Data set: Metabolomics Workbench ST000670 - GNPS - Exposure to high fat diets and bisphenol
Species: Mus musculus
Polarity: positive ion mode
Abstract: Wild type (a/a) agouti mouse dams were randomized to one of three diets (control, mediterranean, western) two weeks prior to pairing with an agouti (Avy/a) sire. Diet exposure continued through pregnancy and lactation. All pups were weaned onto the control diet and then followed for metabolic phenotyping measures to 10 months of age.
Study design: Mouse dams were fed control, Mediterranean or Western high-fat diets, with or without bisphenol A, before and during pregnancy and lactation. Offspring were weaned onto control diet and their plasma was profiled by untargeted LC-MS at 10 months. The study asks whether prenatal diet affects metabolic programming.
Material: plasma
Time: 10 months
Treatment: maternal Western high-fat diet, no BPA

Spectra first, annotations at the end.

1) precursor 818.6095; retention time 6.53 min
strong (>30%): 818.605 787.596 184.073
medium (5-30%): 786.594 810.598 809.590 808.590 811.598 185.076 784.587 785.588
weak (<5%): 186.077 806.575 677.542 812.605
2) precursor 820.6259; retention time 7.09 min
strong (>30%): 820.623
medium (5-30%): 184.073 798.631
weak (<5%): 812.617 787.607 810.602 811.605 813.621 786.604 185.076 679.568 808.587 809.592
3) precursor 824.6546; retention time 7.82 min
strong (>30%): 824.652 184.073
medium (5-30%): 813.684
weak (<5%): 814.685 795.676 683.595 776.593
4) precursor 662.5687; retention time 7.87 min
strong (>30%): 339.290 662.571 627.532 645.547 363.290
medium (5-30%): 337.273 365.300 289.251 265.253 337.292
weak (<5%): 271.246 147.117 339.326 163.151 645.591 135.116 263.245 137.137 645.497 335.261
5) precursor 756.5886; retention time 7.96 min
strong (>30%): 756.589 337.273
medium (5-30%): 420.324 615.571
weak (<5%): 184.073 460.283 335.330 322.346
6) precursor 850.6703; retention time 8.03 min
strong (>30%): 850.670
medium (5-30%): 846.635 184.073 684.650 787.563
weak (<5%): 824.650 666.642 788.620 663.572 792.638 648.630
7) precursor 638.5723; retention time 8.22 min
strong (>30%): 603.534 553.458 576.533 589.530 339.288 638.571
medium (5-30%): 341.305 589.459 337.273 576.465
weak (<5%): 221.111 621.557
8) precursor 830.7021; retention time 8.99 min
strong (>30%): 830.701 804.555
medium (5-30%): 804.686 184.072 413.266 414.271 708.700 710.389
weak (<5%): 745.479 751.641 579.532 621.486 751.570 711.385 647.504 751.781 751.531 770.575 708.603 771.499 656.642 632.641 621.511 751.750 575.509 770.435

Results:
1 (818.6095): [M+H]+ of PC O-40:7, C48H84NO7P (rule-based lipid annotation).
Peaks: 184.073 C5H15NO4P+; 818.605 C48H85NO7P+ precursor
2 (820.6259): Lipid: PC O-40:6 (C48H86NO7P, [M+H]+).
Peaks: 184.073 C5H15NO4P+; 820.623 C48H87NO7P+ precursor
3 (824.6546): [M+H]+ of PC O-40:4, C48H90NO7P (rule-based lipid annotation).
Peaks: 184.073 C5H15NO4P+; 824.652 C48H91NO7P+ precursor
4 (662.5687): C41H76NO5+; most likely C41H72O5 as [M+NH4]+. No structure assigned. Likely class: Glycerolipids. Confidence 0.98.
Peaks: 147.117 C11H15+; 265.253 C18H33O+; 289.251 C20H33O+; 337.273 C21H37O3+; 337.292 C25H37+; 339.290 C21H39O3+; 363.290 C23H39O3+; 627.532 C41H71O4+ (loss of H2O + NH3); 645.547 C41H73O5+ (loss of NH3); 662.571 C41H76NO5+ precursor
5 (756.5886): The ion is C43H83NO7P+. Likely class: Glycerophospholipids. Confidence 1.00.
Peaks: 184.073 C5H15NO4P+; 335.330 C23H43O+; 337.273 C21H37O3+; 420.324 C22H47NO4P+; 460.283 C23H43NO6P+; 615.571 C41H75O3+; 756.589 C43H83NO7P+ precursor
6 (850.6703): Lipid: PC O-42:5 (C50H92NO7P, [M+H]+).
Peaks: 184.073 C5H15NO4P+; 663.572 C38H80O6P+; 666.642 C42H84NO4+; 824.650 C48H91NO7P+ (loss of C2H2); 850.670 C50H93NO7P+ precursor
7 (638.5723): The ion is C39H76NO5+. Likely class: Glycerolipids. Confidence 1.00.
Peaks: 337.273 C21H37O3+; 339.288 C21H39O3+; 341.305 C21H41O3+; 576.533 C37H70NO3+ (loss of C2H6O2); 603.534 C39H71O4+ (loss of H2O + NH3); 638.571 C39H76NO5+ precursor
8 (830.7021): Level 3: PC O-40:1 | C48H96NO7P | [M+H]+.
Peaks: 184.072 C5H15NO4P+; 621.486 C34H70O7P+; 647.504 C36H72O7P+; 804.686 C46H95NO7P+ (loss of C2H2); 830.701 C48H97NO7P+ precursor
